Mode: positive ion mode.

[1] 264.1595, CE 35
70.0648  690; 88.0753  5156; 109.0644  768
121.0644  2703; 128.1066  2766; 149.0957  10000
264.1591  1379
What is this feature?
Main product ions: 149.0957 C10H13O+, 128.1066 C7H14NO+, 88.0753 C4H10NO+. C15H22NO3+; most likely C15H21NO3 as [M+H]+. No structure assigned. Likely class: Organooxygen compounds. Confidence 0.99. It comes off at 0.8 min.
Ranked candidates for C15H21NO3 [M+H]+: 1-(4-methoxyphenyl)-2-methyl-2-morpholin-4-ylpropan-1-one, COc1ccc(C(=O)C(C)(C)N2CCOCC2)cc1: 0.49 | 1-(3-methoxyphenyl)-2-methyl-2-morpholin-4-ylpropan-1-one, COc1cccc(C(=O)C(C)(C)N2CCOCC2)c1: 0.26 | something else: 0.25

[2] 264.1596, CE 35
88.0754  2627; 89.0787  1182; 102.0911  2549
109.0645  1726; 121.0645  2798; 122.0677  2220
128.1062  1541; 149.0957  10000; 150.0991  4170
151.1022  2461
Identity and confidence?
C15H22NO3+; most likely C15H21NO3 as [M+H]+. No structure assigned. Confidence 0.92. It comes off at 0.9 min.
Ranked candidates for C15H21NO3 [M+H]+: 1-(4-methoxyphenyl)-2-methyl-2-morpholin-4-ylpropan-1-one, COc1ccc(C(=O)C(C)(C)N2CCOCC2)cc1: 0.27 | 1-(3-methoxyphenyl)-2-methyl-2-morpholin-4-ylpropan-1-one, COc1cccc(C(=O)C(C)(C)N2CCOCC2)c1: 0.05 | 2-(4-methoxyphenyl)-2-methyl-1-morpholin-4-ylpropan-1-one, COc1ccc(C(C)(C)C(=O)N2CCOCC2)cc1: 0.04 | something else: 0.64

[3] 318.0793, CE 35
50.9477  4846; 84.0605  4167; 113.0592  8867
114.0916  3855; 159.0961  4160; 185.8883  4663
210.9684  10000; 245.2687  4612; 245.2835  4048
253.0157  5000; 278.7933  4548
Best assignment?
No confident match or formula. It comes off at 0.8 min.

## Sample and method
Source: Homo sapiens
MS platform: Thermo Orbitrap Fusion Lumos Tribrid
Clinical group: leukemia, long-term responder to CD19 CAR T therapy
Time: day 28 after CAR T infusion
Material: bone marrow serum
Treatment: CD19 CAR T cell therapy
Method: HILIC positive
Sample: outcome: Long-term responders
Project: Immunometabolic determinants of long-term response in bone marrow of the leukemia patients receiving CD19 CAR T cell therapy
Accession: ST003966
